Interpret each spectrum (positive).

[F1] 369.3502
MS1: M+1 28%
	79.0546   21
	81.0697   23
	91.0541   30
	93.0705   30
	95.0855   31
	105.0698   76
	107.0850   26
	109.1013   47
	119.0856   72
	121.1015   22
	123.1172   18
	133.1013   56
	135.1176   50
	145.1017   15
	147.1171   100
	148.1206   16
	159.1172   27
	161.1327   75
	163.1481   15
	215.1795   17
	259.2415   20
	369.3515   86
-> Ion formula C27H45+; adduct and structure open. Elutes at 594 s. Energy setting: 15.
Annotated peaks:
79.0546: C6H7+
81.0697: C6H9+
91.0541: C7H7+
93.0705: C7H9+
95.0855: C7H11+
105.0698: C8H9+
107.0850: C8H11+
109.1013: C8H13+
119.0856: C9H11+
121.1015: C9H13+
123.1172: C9H15+
133.1013: C10H13+
135.1176: C10H15+
145.1017: C11H13+
147.1171: C11H15+
159.1172: C12H15+
161.1327: C12H17+
163.1481: C12H19+
215.1795: C16H23+
259.2415: C19H31+
369.3515: C27H45+ precursor

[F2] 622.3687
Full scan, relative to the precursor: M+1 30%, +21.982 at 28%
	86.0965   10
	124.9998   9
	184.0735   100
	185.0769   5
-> Ion formula C30H57NO10P+; adduct and structure open. Elutes at 564 s. Energy setting: 15.
Annotated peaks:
86.0965: C5H12N+
124.9998: C2H6O4P+
184.0735: C5H15NO4P+

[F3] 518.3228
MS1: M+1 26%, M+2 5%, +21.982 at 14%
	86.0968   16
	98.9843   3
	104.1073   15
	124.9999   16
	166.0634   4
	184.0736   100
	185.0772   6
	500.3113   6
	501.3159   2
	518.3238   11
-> Fragments are those of a lysophosphatidylcholine. Mass fits LPC 18:3, C26H48NO7P, as [M+H]+. Elutes at 497 s. Energy setting: 15.
Annotated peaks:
86.0968: C5H12N+
104.1073: C5H14NO+
124.9999: C2H6O4P+
166.0634: C5H13NO3P+
184.0736: C5H15NO4P+
500.3113: C26H47NO6P+ (H2O lost)
518.3238: C26H49NO7P+ precursor

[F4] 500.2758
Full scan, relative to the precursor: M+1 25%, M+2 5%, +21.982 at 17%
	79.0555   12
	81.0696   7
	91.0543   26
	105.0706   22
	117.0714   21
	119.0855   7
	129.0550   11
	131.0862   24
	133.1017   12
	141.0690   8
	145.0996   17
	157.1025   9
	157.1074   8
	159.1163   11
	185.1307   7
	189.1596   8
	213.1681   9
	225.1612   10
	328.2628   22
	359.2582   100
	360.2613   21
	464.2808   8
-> Level 3: LPE 20:5 | C25H42NO7P | [M+H]+. Double-bond position and branching are not determined. Elutes at 494 s. Energy setting: 15.
Annotated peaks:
81.0696: C6H9+
91.0543: C7H7+
105.0706: C8H9+
119.0855: C9H11+
129.0550: C6H9O3+
131.0862: C10H11+
133.1017: C10H13+
157.1025: C12H13+
159.1163: C12H15+
225.1612: C10H26O3P+
328.2628: C22H34NO+
359.2582: C23H35O3+

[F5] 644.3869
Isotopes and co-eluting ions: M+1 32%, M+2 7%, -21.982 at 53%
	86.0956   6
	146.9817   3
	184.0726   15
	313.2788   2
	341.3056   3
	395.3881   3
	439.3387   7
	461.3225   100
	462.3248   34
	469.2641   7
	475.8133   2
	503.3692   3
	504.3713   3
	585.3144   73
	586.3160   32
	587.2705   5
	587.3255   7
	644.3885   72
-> [M+Na]+ of PC 23:1;O, C31H60NO9P. Elutes at 589 s. Energy setting: 15.
Annotated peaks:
86.0956: C5H12N+
439.3387: C24H48NaO5+
461.3225: C26H46NaO5+
585.3144: C28H51NaO9P+ (C3H9N lost)
644.3885: C31H60NNaO9P+ precursor

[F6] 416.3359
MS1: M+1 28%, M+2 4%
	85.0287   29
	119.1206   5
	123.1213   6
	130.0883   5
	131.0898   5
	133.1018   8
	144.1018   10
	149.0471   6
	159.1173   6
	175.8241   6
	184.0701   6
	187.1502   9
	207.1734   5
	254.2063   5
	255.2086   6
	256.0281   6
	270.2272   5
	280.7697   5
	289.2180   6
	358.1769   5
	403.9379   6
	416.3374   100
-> [M+H]+ of CAR 16:0;O, C23H45NO5 (rule-based lipid annotation). Elutes at 477 s. Energy setting: 15.
Annotated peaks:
85.0287: C4H5O2+
133.1018: C10H13+
144.1018: C7H14NO2+
159.1173: C12H15+
207.1734: C14H23O+
416.3374: C23H46NO5+ precursor

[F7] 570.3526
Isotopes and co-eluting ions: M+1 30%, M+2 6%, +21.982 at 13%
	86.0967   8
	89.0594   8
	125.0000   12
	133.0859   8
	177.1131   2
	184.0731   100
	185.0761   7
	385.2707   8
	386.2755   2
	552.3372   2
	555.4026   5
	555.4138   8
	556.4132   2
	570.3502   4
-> Ion formula C30H53NO7P+; adduct and structure open. Likely class: Glycerophospholipids. Elutes at 520 s. Energy setting: 15.
Annotated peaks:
86.0967: C5H12N+
125.0000: C2H6O4P+
184.0731: C5H15NO4P+
385.2707: C18H42O6P+
570.3502: C30H53NO7P+ precursor

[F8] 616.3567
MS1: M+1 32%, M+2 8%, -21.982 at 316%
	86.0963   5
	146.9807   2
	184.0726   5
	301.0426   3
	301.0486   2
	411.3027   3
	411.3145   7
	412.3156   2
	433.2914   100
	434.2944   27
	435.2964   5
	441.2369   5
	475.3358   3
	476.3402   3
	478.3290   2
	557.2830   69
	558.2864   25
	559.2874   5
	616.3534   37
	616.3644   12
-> [M+Na]+ of PC 21:1;O, C29H56NO9P. Elutes at 555 s. Energy setting: 15.
Annotated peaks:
86.0963: C5H12N+
433.2914: C24H42NaO5+
441.2369: C21H39NaO6P+
557.2830: C26H47NaO9P+ (C3H9N lost)
616.3534: C29H56NNaO9P+ precursor
616.3644: C29H56NNaO9P+ precursor

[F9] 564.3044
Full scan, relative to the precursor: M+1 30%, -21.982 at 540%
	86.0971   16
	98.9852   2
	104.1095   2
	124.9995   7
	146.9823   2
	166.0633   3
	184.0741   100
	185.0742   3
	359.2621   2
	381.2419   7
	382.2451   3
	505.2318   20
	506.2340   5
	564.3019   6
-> Ion formula C28H48NNaO7P+; adduct and structure open. Elutes at 494 s. Energy setting: 15.
Annotated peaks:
86.0971: C5H12N+
505.2318: C25H39NaO7P+ (C3H9N lost)
564.3019: C28H48NNaO7P+ precursor

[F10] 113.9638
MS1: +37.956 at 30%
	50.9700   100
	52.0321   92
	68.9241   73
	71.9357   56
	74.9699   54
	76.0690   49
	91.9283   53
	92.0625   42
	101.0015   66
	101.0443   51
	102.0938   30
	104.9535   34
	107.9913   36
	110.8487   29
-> Unknown. Elutes at 282 s. Energy setting: 15.

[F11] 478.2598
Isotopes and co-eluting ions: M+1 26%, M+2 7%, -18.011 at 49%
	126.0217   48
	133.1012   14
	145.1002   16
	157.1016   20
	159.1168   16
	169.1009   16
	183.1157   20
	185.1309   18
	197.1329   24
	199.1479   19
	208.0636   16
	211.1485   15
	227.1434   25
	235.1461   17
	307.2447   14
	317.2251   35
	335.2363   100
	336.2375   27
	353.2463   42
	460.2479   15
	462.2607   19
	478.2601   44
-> Ion formula C26H40NO5S+; adduct and structure open. Elutes at 408 s. Energy setting: 15.
Annotated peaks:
126.0217: C2H8NO3S+
133.1012: C10H13+
157.1016: C12H13+
159.1168: C12H15+
169.1009: C13H13+
197.1329: C15H17+
199.1479: C15H19+
208.0636: C7H14NO4S+
211.1485: C16H19+
227.1434: C16H19O+
317.2251: C24H29+
335.2363: C24H31O+
353.2463: C24H33O2+
478.2601: C26H40NO5S+ precursor

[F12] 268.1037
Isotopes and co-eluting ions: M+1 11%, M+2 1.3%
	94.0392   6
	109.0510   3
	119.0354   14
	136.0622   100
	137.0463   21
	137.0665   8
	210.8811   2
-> C10H13N5O4, seen as [M+H]+. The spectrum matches Adenosine, Nc1ncnc2c1ncn2C1OC(CO)C(O)C1O (MSI level 2). Elutes at 101 s. Energy setting: 15.
Annotated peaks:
94.0392: C4H4N3+
109.0510: C4H5N4+
119.0354: C5H3N4+
136.0622: C5H6N5+ protonated adenine
137.0463: C5H5N4O+

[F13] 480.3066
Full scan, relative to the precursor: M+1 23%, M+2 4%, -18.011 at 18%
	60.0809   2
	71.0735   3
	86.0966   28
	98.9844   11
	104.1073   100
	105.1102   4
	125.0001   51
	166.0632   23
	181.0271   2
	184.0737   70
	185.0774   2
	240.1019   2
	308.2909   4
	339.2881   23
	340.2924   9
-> Ion formula C23H47NO7P+; adduct and structure open. Likely class: Glycerophospholipids. Elutes at 545 s. Energy setting: 15.
Annotated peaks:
86.0966: C5H12N+
98.9844: H4O4P+
104.1073: C5H14NO+
125.0001: C2H6O4P+
166.0632: C5H13NO3P+
184.0737: C5H15NO4P+
339.2881: C21H39O3+

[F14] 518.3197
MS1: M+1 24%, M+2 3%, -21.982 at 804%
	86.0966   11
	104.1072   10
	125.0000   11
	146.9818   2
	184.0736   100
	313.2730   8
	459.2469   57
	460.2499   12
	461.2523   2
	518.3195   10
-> Ion formula C24H50NNaO7P+; adduct and structure open. Elutes at 536 s. Energy setting: 15.
Annotated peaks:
86.0966: C5H12N+
104.1072: C5H14NO+
313.2730: C19H37O3+
459.2469: C21H41NaO7P+ (C3H9N lost)
518.3195: C24H50NNaO7P+ precursor

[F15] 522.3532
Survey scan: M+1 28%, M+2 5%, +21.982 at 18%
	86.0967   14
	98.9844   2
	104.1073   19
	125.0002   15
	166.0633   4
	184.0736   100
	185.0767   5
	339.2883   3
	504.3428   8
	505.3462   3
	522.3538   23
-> Fragments are those of a lysophosphatidylcholine. Mass fits LPC 18:1, C26H52NO7P, as [M+H]+. Elutes at 542 s. Energy setting: 15.
Annotated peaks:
86.0967: C5H12N+
104.1073: C5H14NO+
125.0002: C2H6O4P+
184.0736: C5H15NO4P+
504.3428: C26H51NO6P+ (H2O lost)
522.3538: C26H53NO7P+ precursor

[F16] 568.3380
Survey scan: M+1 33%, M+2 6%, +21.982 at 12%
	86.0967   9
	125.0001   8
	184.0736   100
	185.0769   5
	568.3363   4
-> Ion formula C30H51NO7P+; adduct and structure open. Elutes at 511 s. Energy setting: 15.
Annotated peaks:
86.0967: C5H12N+
125.0001: C2H6O4P+
184.0736: C5H15NO4P+
568.3363: C30H51NO7P+ precursor

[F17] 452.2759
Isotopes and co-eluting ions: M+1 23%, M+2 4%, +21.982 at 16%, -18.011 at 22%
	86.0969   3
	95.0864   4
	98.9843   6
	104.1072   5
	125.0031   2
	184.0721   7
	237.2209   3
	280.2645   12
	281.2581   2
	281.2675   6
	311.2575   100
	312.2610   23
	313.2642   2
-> Ion formula C21H43NO7P+; adduct and structure open. Elutes at 506 s. Energy setting: 15.
Annotated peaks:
98.9843: H4O4P+
104.1072: C5H14NO+
280.2645: C18H34NO+
311.2575: C19H35O3+

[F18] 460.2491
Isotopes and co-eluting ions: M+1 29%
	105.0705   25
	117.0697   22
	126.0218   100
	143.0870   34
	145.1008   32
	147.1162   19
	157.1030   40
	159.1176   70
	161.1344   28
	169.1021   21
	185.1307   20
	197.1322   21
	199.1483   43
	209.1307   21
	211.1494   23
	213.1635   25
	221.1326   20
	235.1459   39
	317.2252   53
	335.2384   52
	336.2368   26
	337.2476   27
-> Ion formula C26H38NO4S+; adduct and structure open. Another ion of the same compound would help confirm this. Elutes at 410 s. Energy setting: 15.
Annotated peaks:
105.0705: C8H9+
117.0697: C9H9+
126.0218: C2H8NO3S+
145.1008: C11H13+
147.1162: C11H15+
159.1176: C12H15+
169.1021: C13H13+
197.1322: C15H17+
199.1483: C15H19+
211.1494: C16H19+
213.1635: C16H21+
221.1326: C17H17+
317.2252: C24H29+
335.2384: C24H31O+
336.2368: C20H34NOS+

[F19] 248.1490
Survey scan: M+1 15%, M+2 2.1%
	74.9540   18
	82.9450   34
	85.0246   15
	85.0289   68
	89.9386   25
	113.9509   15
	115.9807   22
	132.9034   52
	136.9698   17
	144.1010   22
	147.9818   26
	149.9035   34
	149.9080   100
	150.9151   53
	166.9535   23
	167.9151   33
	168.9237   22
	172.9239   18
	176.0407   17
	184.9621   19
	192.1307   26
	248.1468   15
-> Lipid: CAR 4:0;O (C11H21NO5, [M+H]+). Elutes at 69 s. Energy setting: 15.
Annotated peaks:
85.0289: C4H5O2+
248.1468: C11H22NO5+ precursor

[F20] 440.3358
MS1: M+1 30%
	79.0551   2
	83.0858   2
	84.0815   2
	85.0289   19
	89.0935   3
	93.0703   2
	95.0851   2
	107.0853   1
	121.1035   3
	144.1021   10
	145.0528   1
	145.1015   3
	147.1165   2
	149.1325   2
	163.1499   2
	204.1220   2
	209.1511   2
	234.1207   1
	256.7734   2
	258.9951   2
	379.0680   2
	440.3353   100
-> Lipid: CAR 18:2;O (C25H45NO5, [M+H]+). Elutes at 467 s. Energy setting: 15.
Annotated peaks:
79.0551: C6H7+
83.0858: C6H11+
84.0815: C5H10N+
85.0289: C4H5O2+
93.0703: C7H9+
95.0851: C7H11+
107.0853: C8H11+
144.1021: C7H14NO2+
145.1015: C11H13+
147.1165: C11H15+
149.1325: C11H17+
440.3353: C25H46NO5+ precursor

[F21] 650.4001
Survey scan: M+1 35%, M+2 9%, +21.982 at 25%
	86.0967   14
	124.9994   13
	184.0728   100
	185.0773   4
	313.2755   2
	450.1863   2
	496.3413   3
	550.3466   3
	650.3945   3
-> [M]+ of PC 24:2;O2, C32H61NO10P. Elutes at 547 s. Energy setting: 15.
Annotated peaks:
86.0967: C5H12N+
124.9994: C2H6O4P+
184.0728: C5H15NO4P+

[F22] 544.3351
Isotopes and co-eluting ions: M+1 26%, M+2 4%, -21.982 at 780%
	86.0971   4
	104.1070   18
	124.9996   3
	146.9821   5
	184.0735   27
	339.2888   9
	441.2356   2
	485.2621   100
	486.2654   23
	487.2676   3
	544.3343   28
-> Level 3: C26H52NO7P | [M+Na]+ | LPC 18:1 or isomer. Elutes at 545 s. Energy setting: 15.
Annotated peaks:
86.0971: C5H12N+
104.1070: C5H14NO+
146.9821: C2H5NaO4P+
485.2621: C23H43NaO7P+ (C3H9N lost)
544.3343: C26H52NNaO7P+ precursor

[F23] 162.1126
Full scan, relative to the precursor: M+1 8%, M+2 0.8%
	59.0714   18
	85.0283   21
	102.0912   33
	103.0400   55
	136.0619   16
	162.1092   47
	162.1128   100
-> Ion formula C7H16NO3+; adduct and structure open. Elutes at 50 s. Energy setting: 15.
Annotated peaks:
85.0283: C4H5O2+ (C3H11NO lost)
102.0912: C5H12NO+ (C2H4O2 lost)
103.0400: C4H7O3+ (C3H9N lost)
162.1128: C7H16NO3+ precursor

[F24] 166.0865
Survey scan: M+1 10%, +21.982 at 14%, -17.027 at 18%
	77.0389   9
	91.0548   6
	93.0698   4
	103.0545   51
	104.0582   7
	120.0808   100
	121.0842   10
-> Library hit: Phenylalanine; C9H11NO2; [M+H]+; NC(Cc1ccccc1)C(=O)O. Elutes at 117 s. Energy setting: 15.
Annotated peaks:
77.0389: C6H5+ phenyl
91.0548: C7H7+ benzyl/tropylium
93.0698: C7H9+ (*Cc1ccccc1)
103.0545: C8H7+ (CH5NO2 lost)
120.0808: C8H10N+ phenylalanine immonium

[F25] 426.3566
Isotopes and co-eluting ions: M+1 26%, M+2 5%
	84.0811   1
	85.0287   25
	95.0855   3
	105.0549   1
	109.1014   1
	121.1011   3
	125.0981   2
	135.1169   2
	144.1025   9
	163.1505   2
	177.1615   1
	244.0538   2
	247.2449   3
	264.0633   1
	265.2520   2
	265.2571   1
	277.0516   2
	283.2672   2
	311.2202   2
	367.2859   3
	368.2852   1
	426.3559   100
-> Fragments are those of a acylcarnitine. Mass fits CAR 18:1, C25H47NO4, as [M+H]+. Elutes at 502 s. Energy setting: 15.
Annotated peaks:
84.0811: C5H10N+
85.0287: C4H5O2+
95.0855: C7H11+
105.0549: C4H9O3+
109.1014: C8H13+
121.1011: C9H13+
135.1169: C10H15+
144.1025: C7H14NO2+
265.2520: C18H33O+
367.2859: C22H39O4+ (C3H9N lost)
426.3559: C25H48NO4+ precursor

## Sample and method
MS platform: Waters SYNAPT G2-S
